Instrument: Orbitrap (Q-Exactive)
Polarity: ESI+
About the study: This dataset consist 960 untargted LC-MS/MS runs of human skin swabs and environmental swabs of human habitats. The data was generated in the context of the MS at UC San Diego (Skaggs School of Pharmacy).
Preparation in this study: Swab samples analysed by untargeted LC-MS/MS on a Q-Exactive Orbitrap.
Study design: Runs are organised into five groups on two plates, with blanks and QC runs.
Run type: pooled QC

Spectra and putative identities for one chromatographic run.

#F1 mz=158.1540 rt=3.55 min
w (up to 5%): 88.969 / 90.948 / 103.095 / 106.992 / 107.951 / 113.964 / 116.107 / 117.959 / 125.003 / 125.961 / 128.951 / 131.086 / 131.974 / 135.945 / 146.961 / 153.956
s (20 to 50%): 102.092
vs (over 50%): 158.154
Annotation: Ion C9H20NO+, likely [M+H]+ of C9H19NO; structure open. Estimated probability 0.97.
Fragment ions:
  158.154 = precursor
  102.092 = C5H12NO+ loss of C4H8

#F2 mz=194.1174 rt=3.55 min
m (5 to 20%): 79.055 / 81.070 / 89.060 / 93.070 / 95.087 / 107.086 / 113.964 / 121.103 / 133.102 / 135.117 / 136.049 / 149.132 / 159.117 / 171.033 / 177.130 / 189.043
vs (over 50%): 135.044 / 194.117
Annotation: Ion formula C11H16NO2+; adduct and structure open. Estimated probability 0.99.
Fragment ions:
  194.117 = precursor
  135.117 = C10H15+ loss of CHNO2
  135.044 = C8H7O2+ loss of C3H9N
  133.102 = C10H13+ loss of CH3NO2
  107.086 = C8H11+ loss of C3H5NO2
  93.070 = C7H9+
  81.070 = C6H9+
  79.055 = C6H7+

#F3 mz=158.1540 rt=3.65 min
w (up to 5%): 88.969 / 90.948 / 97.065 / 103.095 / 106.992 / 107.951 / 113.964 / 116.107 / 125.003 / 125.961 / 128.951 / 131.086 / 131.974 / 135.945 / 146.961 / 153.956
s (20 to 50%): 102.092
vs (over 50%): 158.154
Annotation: Ion C9H20NO+, likely [M+H]+ of C9H19NO; structure open. Estimated probability 0.97.
Fragment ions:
  158.154 = precursor
  102.092 = C5H12NO+ loss of C4H8

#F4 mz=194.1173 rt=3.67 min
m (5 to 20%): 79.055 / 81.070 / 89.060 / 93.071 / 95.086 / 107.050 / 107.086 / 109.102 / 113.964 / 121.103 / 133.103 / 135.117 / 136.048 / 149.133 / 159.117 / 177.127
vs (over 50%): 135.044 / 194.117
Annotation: Ion formula C11H16NO2+; adduct and structure open. Estimated probability 0.98.
Fragment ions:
  194.117 = precursor
  135.117 = C10H15+ loss of CHNO2
  135.044 = C8H7O2+ loss of C3H9N
  109.102 = C8H13+ loss of C3H3NO2
  107.086 = C8H11+ loss of C3H5NO2
  107.050 = C7H7O+ loss of C4H9NO
  95.086 = C7H11+ loss of C4H5NO2
  81.070 = C6H9+
  79.055 = C6H7+

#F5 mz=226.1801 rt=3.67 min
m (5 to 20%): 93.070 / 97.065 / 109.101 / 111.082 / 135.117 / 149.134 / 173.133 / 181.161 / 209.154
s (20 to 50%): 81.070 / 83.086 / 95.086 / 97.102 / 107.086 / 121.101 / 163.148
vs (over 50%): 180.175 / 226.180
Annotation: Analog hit: Brassylic acid | O=C(O)CCCCCCCCCCCC(=O)O | [M+H-H2O]+ | delta -0.9840 | +HN -O. That gives C13H24NO2+. Reads as O replaced by NH (such as acid to amide). The link is tentative.
Fragment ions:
  226.180 = precursor
  209.154 = C13H21O2+ loss of NH3
  180.175 = C12H22N+ loss of CH2O2
  173.133 = C13H17+ loss of 2 H2O + NH3
  163.148 = C12H19+ loss of CH5NO2
  135.117 = C10H15+ loss of C3H9NO2
  109.101 = C8H13+
  107.086 = C8H11+
  97.102 = C7H13+
  97.065 = C6H9O+
  95.086 = C7H11+
  93.070 = C7H9+
  83.086 = C6H11+
  81.070 = C6H9+

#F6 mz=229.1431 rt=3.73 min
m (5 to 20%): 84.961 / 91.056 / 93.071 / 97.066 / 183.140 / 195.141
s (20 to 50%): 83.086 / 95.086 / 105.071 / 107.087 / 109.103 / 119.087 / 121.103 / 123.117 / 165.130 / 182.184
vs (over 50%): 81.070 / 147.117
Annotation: Ion formula C12H21O4+; adduct and structure open. Estimated probability 1.00.
Fragment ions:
  147.117 = C11H15+ loss of CH6O4
  123.117 = C9H15+
  97.066 = C6H9O+
  95.086 = C7H11+
  83.086 = C6H11+
  81.070 = C6H9+

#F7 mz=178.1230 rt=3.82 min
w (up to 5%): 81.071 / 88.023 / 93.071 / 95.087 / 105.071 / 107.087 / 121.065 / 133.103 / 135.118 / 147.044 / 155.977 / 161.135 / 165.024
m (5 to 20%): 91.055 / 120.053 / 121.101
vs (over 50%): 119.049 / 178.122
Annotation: Ion formula C11H16NO+; adduct and structure open. Estimated probability 1.00.
Fragment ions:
  178.122 = precursor
  121.065 = C8H9O+ loss of C3H7N
  119.049 = C8H7O+ loss of C3H9N
  91.055 = C7H7+ loss of C4H9NO
  81.071 = C6H9+ loss of C5H7NO

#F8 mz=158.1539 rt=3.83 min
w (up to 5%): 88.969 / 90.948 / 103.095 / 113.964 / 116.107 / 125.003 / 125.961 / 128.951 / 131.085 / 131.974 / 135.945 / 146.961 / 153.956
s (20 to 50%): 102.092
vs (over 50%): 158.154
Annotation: Ion C9H20NO+, likely [M+H]+ of C9H19NO; structure open. Estimated probability 0.97.
Fragment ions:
  158.154 = precursor
  102.092 = C5H12NO+ loss of C4H8

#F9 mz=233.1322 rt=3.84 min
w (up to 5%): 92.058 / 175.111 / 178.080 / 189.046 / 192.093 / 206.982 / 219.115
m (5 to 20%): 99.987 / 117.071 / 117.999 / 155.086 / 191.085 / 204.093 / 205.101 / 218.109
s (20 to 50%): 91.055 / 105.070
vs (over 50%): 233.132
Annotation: Ion formula C18H17+; adduct and structure open. Estimated probability 1.00.
Fragment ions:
  233.132 = precursor
  218.109 = C17H14+•
  205.101 = C16H13+ loss of C2H4
  204.093 = C16H12+•
  191.085 = C15H11+ loss of C3H6
  155.086 = C12H11+ loss of C6H6
  105.070 = C8H9+
  91.055 = C7H7+
Chance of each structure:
  C=CC=C1c2ccccc2CCc2ccccc21 as [M+H]+: 0.11
  OCCC=C1c2ccccc2CCc2ccccc21 as [M+H-H2O]+: 0.03
  none of these: 0.86

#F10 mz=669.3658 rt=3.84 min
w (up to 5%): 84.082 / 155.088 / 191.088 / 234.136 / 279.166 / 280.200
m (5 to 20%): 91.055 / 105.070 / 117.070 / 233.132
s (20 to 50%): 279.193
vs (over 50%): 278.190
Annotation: Ion formula C42H50N2NaO4+; adduct and structure open. Estimated probability 0.91.
Fragment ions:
  278.190 = C20H24N+
  233.132 = C18H17+
  117.070 = C9H9+
  105.070 = C8H9+
  91.055 = C7H7+
Chance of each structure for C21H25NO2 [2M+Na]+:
  CN(C)CCCC1(OC=O)c2ccccc2CCc2ccccc21 (in silico): 0.15
  none of these: 0.85

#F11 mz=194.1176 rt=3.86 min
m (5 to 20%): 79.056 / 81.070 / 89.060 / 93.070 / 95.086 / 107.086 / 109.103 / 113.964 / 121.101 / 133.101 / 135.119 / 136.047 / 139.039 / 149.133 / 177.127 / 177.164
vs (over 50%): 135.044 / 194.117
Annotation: Ion formula C11H16NO2+; adduct and structure open. Estimated probability 0.99.
Fragment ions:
  194.117 = precursor
  135.044 = C8H7O2+ loss of C3H9N
  133.101 = C10H13+ loss of CH3NO2
  107.086 = C8H11+ loss of C3H5NO2
  95.086 = C7H11+ loss of C4H5NO2
  93.070 = C7H9+
  81.070 = C6H9+

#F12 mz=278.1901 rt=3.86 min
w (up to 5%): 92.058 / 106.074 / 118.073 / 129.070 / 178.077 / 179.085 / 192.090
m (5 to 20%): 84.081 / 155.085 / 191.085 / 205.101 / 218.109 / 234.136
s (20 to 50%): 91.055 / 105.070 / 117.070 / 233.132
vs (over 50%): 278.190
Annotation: Ion formula C20H24N+; adduct and structure open. Estimated probability 1.00.
Fragment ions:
  278.190 = precursor
  233.132 = C18H17+ loss of C2H7N
  218.109 = C17H14+•
  205.101 = C16H13+ loss of C4H11N
  191.085 = C15H11+ loss of C5H13N
  179.085 = C14H11+ loss of C6H13N
  155.085 = C12H11+
  129.070 = C10H9+
  117.070 = C9H9+
  105.070 = C8H9+
  91.055 = C7H7+
  84.081 = C5H10N+

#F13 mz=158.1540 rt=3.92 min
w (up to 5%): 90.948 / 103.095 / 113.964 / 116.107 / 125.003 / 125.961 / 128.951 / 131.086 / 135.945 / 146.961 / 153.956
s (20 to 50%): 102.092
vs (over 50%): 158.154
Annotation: Ion C9H20NO+, likely [M+H]+ of C9H19NO; structure open. Estimated probability 0.96.
Fragment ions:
  158.154 = precursor
  102.092 = C5H12NO+ loss of C4H8

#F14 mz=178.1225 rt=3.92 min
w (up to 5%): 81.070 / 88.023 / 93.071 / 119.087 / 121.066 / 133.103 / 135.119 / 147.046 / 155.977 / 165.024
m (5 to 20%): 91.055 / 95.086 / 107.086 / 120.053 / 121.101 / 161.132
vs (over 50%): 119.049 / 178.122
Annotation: Ion formula C11H16NO+; adduct and structure open. Estimated probability 1.00.
Fragment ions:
  178.122 = precursor
  119.049 = C8H7O+ loss of C3H9N
  107.086 = C8H11+ loss of C3H5NO
  95.086 = C7H11+ loss of C4H5NO
  91.055 = C7H7+ loss of C4H9NO
  81.070 = C6H9+ loss of C5H7NO

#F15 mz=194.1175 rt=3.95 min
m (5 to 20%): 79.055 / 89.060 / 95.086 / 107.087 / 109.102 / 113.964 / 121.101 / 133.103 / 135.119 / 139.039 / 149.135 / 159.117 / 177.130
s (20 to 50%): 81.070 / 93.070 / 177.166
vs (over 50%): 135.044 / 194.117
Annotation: Ion formula C11H16NO2+; adduct and structure open. Estimated probability 0.99.
Fragment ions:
  194.117 = precursor
  135.044 = C8H7O2+ loss of C3H9N
  109.102 = C8H13+ loss of C3H3NO2
  95.086 = C7H11+ loss of C4H5NO2
  93.070 = C7H9+
  81.070 = C6H9+
  79.055 = C6H7+

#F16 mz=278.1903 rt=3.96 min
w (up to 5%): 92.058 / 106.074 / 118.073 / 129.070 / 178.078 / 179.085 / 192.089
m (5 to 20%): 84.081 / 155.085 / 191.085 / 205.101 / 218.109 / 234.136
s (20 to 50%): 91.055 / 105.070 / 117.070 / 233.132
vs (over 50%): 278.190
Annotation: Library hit: Amitriptyline; C20H23N; [M+H]+; CN(C)CCC=C1c2ccccc2CCc2ccccc21.
Fragment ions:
  278.190 = precursor
  233.132 = C18H17+ loss of C2H7N
  218.109 = C17H14+•
  205.101 = C16H13+ (piece *C=C1c2ccccc2CCc2ccccc21)
  191.085 = C15H11+ loss of C5H13N
  179.085 = C14H11+ loss of C6H13N
  155.085 = C12H11+
  129.070 = C10H9+
  117.070 = C9H9+
  105.070 = C8H9+
  91.055 = C7H7+ benzyl/tropylium
  84.081 = C5H10N+

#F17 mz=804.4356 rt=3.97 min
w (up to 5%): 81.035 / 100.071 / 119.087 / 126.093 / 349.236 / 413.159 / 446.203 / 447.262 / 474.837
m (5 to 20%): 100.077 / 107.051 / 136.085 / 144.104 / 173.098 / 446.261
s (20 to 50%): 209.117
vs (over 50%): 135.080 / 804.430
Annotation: Not annotated.

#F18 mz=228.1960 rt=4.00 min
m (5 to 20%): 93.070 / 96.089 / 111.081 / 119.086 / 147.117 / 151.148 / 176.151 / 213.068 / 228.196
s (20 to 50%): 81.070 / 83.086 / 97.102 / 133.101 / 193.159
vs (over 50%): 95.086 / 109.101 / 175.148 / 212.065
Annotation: Ion formula C13H26NO2+; adduct and structure open. Estimated probability 1.00.
Fragment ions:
  228.196 = precursor
  193.159 = C13H21O+ loss of H2O + NH3
  175.148 = C13H19+ loss of 2 H2O + NH3
  151.148 = C11H19+ loss of C2H7NO2
  147.117 = C11H15+ loss of C2H11NO2
  133.101 = C10H13+ loss of C3H13NO2
  119.086 = C9H11+
  111.081 = C7H11O+
  109.101 = C8H13+
  97.102 = C7H13+
  95.086 = C7H11+
  93.070 = C7H9+
  83.086 = C6H11+
  81.070 = C6H9+

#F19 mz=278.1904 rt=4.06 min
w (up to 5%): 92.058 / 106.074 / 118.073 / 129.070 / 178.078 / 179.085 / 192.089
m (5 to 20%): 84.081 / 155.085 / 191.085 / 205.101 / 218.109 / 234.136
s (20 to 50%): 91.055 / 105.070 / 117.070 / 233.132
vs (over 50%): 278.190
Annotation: Ion formula C20H24N+; adduct and structure open. Class: Dibenzocycloheptenes. Estimated probability 1.00.
Fragment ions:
  278.190 = precursor
  233.132 = C18H17+ loss of C2H7N
  218.109 = C17H14+•
  205.101 = C16H13+ loss of C4H11N
  191.085 = C15H11+ loss of C5H13N
  179.085 = C14H11+ loss of C6H13N
  155.085 = C12H11+
  129.070 = C10H9+
  117.070 = C9H9+
  105.070 = C8H9+
  91.055 = C7H7+
  84.081 = C5H10N+

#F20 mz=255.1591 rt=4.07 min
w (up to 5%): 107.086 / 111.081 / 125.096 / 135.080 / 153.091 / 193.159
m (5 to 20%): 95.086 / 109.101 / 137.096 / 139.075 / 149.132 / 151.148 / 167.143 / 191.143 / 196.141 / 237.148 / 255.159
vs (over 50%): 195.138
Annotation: Ion formula C14H23O4+; adduct and structure open. Estimated probability 0.99.
Fragment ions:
  255.159 = precursor
  237.148 = C14H21O3+ loss of H2O
  195.138 = C12H19O2+ loss of C2H4O2
  191.143 = C13H19O+ loss of CH2O2 + H2O
  167.143 = C11H19O+ loss of C3H4O3
  151.148 = C11H19+
  149.132 = C11H17+
  139.075 = C8H11O2+
  137.096 = C9H13O+
  125.096 = C8H13O+
  109.101 = C8H13+
  95.086 = C7H11+

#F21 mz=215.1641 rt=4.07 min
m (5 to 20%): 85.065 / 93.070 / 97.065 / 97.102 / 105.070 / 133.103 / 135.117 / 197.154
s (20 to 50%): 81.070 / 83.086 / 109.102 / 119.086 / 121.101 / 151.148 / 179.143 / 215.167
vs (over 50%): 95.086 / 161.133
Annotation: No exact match. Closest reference: 3-Hydroxydecanoic acid, CCCCCCCC(O)CC(=O)O ([M+H]+ 189.1485), shifted by +26.0157 (+C2H2). Likely C12H22O3, observed as [M+H]+. Most simply C2H2 more (two carbons and a double bond), position undetermined. The formula is firmer than the structure.
Fragment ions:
  179.143 = C12H19O+ loss of 2 H2O
  161.133 = C12H17+ loss of 3 H2O
  135.117 = C10H15+ loss of C2H8O3
  119.086 = C9H11+ loss of C3H12O3
  109.102 = C8H13+
  105.070 = C8H9+
  97.102 = C7H13+
  97.065 = C6H9O+
  95.086 = C7H11+
  93.070 = C7H9+
  85.065 = C5H9O+
  83.086 = C6H11+
  81.070 = C6H9+

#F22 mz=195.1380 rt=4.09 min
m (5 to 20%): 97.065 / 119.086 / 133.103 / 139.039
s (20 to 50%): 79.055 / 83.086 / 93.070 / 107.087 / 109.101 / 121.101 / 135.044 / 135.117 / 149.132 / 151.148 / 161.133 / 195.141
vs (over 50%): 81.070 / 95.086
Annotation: Ion formula C12H19O2+; adduct and structure open. Estimated probability 1.00.
Fragment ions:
  151.148 = C11H19+ loss of CO2
  149.132 = C11H17+ loss of CH2O2
  135.117 = C10H15+ loss of C2H4O2
  119.086 = C9H11+ loss of C3H8O2
  109.101 = C8H13+ loss of C4H6O2
  97.065 = C6H9O+ loss of C6H10O
  95.086 = C7H11+
  93.070 = C7H9+
  83.086 = C6H11+
  81.070 = C6H9+
  79.055 = C6H7+

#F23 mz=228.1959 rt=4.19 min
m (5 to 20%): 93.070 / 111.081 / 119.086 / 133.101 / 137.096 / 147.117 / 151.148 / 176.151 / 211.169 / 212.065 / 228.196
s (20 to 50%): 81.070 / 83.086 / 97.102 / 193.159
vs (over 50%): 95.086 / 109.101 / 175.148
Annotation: Ion formula C13H26NO2+; adduct and structure open. Class: Fatty Acyls. Estimated probability 1.00.
Fragment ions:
  228.196 = precursor
  211.169 = C13H23O2+ loss of NH3
  193.159 = C13H21O+ loss of H2O + NH3
  175.148 = C13H19+ loss of 2 H2O + NH3
  151.148 = C11H19+ loss of C2H7NO2
  147.117 = C11H15+ loss of C2H11NO2
  133.101 = C10H13+ loss of C3H13NO2
  119.086 = C9H11+
  111.081 = C7H11O+
  109.101 = C8H13+
  97.102 = C7H13+
  95.086 = C7H11+
  93.070 = C7H9+
  83.086 = C6H11+
  81.070 = C6H9+

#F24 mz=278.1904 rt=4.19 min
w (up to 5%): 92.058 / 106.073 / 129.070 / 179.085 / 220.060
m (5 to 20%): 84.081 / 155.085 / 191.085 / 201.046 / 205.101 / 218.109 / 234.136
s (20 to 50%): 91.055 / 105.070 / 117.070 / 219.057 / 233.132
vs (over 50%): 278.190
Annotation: Ion formula C20H24N+; adduct and structure open. Estimated probability 1.00.
Fragment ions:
  278.190 = precursor
  233.132 = C18H17+ loss of C2H7N
  218.109 = C17H14+•
  205.101 = C16H13+ loss of C4H11N
  191.085 = C15H11+ loss of C5H13N
  179.085 = C14H11+ loss of C6H13N
  155.085 = C12H11+
  129.070 = C10H9+
  117.070 = C9H9+
  105.070 = C8H9+
  91.055 = C7H7+
  84.081 = C5H10N+

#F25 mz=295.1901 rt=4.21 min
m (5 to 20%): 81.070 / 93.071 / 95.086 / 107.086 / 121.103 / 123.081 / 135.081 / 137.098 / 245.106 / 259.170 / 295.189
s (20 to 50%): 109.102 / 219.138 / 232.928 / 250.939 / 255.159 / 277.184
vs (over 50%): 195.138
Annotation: Ion formula C17H27O4+; adduct and structure open. Estimated probability 0.99.
Fragment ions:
  295.189 = precursor
  259.170 = C17H23O2+ loss of 2 H2O
  255.159 = C14H23O4+ loss of C3H4
  219.138 = C14H19O2+ loss of C3H8O2
  195.138 = C12H19O2+
  135.081 = C9H11O+
  123.081 = C8H11O+
  109.102 = C8H13+
  107.086 = C8H11+
  95.086 = C7H11+
  81.070 = C6H9+

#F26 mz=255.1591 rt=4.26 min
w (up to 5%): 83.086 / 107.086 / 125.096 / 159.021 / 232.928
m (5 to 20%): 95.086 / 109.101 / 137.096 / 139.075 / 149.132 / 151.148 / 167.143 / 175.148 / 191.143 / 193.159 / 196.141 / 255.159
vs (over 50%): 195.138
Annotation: Ion formula C14H23O4+; adduct and structure open. Estimated probability 0.99.
Fragment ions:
  255.159 = precursor
  195.138 = C12H19O2+ loss of C2H4O2
  193.159 = C13H21O+ loss of CH2O3
  191.143 = C13H19O+ loss of CH2O2 + H2O
  175.148 = C13H19+ loss of CH4O4
  167.143 = C11H19O+ loss of C3H4O3
  151.148 = C11H19+
  149.132 = C11H17+
  139.075 = C8H11O2+
  137.096 = C9H13O+
  125.096 = C8H13O+
  109.101 = C8H13+
  107.086 = C8H11+
  95.086 = C7H11+
  83.086 = C6H11+

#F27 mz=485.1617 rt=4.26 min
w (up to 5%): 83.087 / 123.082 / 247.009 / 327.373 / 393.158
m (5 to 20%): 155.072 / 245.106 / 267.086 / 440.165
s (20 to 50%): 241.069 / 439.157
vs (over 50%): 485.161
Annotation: No confident match or formula.

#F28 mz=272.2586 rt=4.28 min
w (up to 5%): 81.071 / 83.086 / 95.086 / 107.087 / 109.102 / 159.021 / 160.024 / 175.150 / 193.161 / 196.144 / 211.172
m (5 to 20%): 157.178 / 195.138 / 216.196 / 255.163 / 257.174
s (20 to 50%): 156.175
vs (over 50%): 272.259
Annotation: Ion formula C16H34NO2+; adduct and structure open. Estimated probability 0.95.
Fragment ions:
  272.259 = precursor
  216.196 = C12H26NO2+ loss of C4H8
  156.175 = C10H22N+
  109.102 = C8H13+
  95.086 = C7H11+
  83.086 = C6H11+
  81.071 = C6H9+

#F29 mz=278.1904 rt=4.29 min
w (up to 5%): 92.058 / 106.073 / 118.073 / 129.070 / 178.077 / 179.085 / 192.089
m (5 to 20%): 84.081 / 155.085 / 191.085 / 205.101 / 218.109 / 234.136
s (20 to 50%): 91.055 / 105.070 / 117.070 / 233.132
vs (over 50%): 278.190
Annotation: Ion formula C20H24N+; adduct and structure open. Class: Dibenzocycloheptenes. Estimated probability 1.00.
Fragment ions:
  278.190 = precursor
  233.132 = C18H17+ loss of C2H7N
  218.109 = C17H14+•
  205.101 = C16H13+ loss of C4H11N
  191.085 = C15H11+ loss of C5H13N
  179.085 = C14H11+ loss of C6H13N
  155.085 = C12H11+
  129.070 = C10H9+
  117.070 = C9H9+
  105.070 = C8H9+
  91.055 = C7H7+
  84.081 = C5H10N+
